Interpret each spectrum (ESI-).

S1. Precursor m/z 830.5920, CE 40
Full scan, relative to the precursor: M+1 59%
[279.2344,1.000] [283.2648,0.470] [C18H35O2-]
[770.5699,0.245] [C43H81NO8P- (C2H4O2 lost)] [92.0845,0.226]
[78.9590,0.184] [O3P-] [570.7661,0.158]
[630.6614,0.153] [828.9323,0.151]
[63.0724,0.144] [466.0377,0.140]
[232.9233,0.139] [132.0107,0.134]
[143.9507,0.126]
Fragments are those of a phosphatidylcholine. Mass fits PC 18:0_18:2, C44H84NO8P, as [M+HCOO]-. Observed at 12.0 min.

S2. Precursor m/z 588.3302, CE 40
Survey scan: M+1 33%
[92.0819,1.000] [303.2322,0.964] [C20H31O2-]
[528.3094,0.520] [C27H47NO7P- (C2H4O2 lost)] [92.0885,0.291]
[157.0153,0.121] [C6H5O5-]
Lipid: LPC 20:4 (C28H50NO7P, [M+HCOO]-). Observed at 12.4 min.

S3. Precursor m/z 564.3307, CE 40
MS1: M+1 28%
[279.2330,1.000] [C18H31O2-] [504.3105,0.114] [C25H47NO7P- (C2H4O2 lost)]
[401.3661,0.113] [316.2218,0.106]
[88.1177,0.105] [432.8787,0.101]
[73.9090,0.092]
[M+HCOO]- of LPC 18:2, C26H50NO7P (rule-based lipid annotation). Observed at 12.6 min.

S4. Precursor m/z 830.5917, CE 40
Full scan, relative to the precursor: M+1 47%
[279.2326,1.000] [C18H31O2-] [283.2645,0.475] [C18H35O2-]
[770.5697,0.367] [C43H81NO8P- (C2H4O2 lost)] [92.0858,0.306]
[78.9588,0.232] [O3P-] [508.3453,0.093]
[802.4229,0.081] [259.8524,0.066]
[68.9822,0.065] [83.9730,0.061]
[312.7414,0.055] [226.0369,0.052]
[79.9564,0.049] [68.9175,0.048]
PC 18:0_18:2, C44H84NO8P, [M+HCOO]-; phosphatidylcholine by its class-specific fragments. Observed at 12.6 min.

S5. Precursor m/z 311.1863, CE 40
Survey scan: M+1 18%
[223.2065,1.000] [C15H27O- (C2O4 lost)] [267.1975,0.203] [C16H27O3- (CO2 lost)]
[311.1897,0.153] [C17H27O5- (precursor)] [92.0840,0.076]
[146.9610,0.060] [249.1860,0.053] [C16H25O2- (CH2O3 lost)]
[174.9560,0.041] [207.1758,0.039]
[293.1766,0.035]
C17H27O5-; most likely C17H28O5 as [M-H]-. No structure assigned. Confidence 0.98. Observed at 12.7 min.
Candidates for C17H28O5 [M-H]-, with the chance of each: 0.30 11-(2-hydroxy-3,4-dimethyl-5-oxofuran-2-yl)undecanoic acid, CC1=C(C)C(O)(CCCCCCCCCCC(=O)O)OC1=O; 0.07 COC(C)(C)CCCC(C)CC=C(C(=O)O)C(C)=CC(=O)O; 0.63 not listed

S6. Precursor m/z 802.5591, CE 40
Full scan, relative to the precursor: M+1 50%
[279.2341,1.000] [92.0866,0.440]
[742.5385,0.205] [C41H77NO8P- (C2H4O2 lost)] [255.2335,0.177] [C16H31O2-]
[78.9589,0.157] [O3P-] [286.8043,0.141]
[258.2040,0.127] [85.0612,0.123]
[96.0888,0.118]
Lipid: PC 16:0_18:2 (C42H80NO8P, [M+HCOO]-). Observed at 12.8 min.

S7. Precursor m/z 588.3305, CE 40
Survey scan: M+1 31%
[303.2333,1.000] [C20H31O2-] [78.9586,0.420] [O3P-]
[528.3089,0.417] [C27H47NO7P- (C2H4O2 lost)] [92.0858,0.096]
[59.0131,0.092] [C2H3O2-] [152.9962,0.064] [C3H6O5P-]
[168.0430,0.036] [224.0683,0.034]
Lipid: LPC 20:4 (C28H50NO7P, [M+HCOO]-). Observed at 13.1 min.

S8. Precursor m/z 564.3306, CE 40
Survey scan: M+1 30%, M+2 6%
[279.2339,1.000] [C18H31O2-] [504.3100,0.395] [C25H47NO7P- (C2H4O2 lost)]
[78.9585,0.283] [O3P-] [224.0693,0.082] [C7H15NO5P-]
[152.9957,0.041] [C3H6O5P-] [168.0434,0.036]
Level 3: LPC 18:2 | C26H50NO7P | [M+HCOO]-. Observed at 13.2 min.

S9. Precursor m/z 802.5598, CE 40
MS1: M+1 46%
[279.2332,1.000] [C18H31O2-] [255.2333,0.421] [C16H31O2-]
[742.5389,0.327] [C41H77NO8P- (C2H4O2 lost)] [92.0824,0.303]
[78.9587,0.265] [O3P-] [281.2496,0.168] [C18H33O2-]
[168.0429,0.046] [C4H11NO4P-] [135.1389,0.041]
[272.9842,0.041] [474.4223,0.040]
[675.1920,0.040] [312.3855,0.037]
[271.8524,0.037] [102.1305,0.035]
[82.9871,0.032]
phosphatidylcholine; PC 16:0_18:2; C42H80NO8P; [M+HCOO]-. Observed at 15.1 min.

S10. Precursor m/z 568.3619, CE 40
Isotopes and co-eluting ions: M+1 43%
[283.2649,1.000] [C18H35O2-] [92.0842,0.990]
[508.3408,0.353] [C25H51NO7P- (C2H4O2 lost)] [78.9588,0.144] [O3P-]
[256.8479,0.098] [252.1086,0.095]
[370.8465,0.090] [447.3350,0.086]
[270.1738,0.074] [185.0965,0.073] [C13H13O-]
[124.8852,0.070]
Lipid: LPC 18:0 (C26H54NO7P, [M+HCOO]-). Observed at 16.3 min.

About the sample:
Sample origin: Canis lupus familiaris
Mass spectrometer: Thermo Q Exactive Orbitrap
Study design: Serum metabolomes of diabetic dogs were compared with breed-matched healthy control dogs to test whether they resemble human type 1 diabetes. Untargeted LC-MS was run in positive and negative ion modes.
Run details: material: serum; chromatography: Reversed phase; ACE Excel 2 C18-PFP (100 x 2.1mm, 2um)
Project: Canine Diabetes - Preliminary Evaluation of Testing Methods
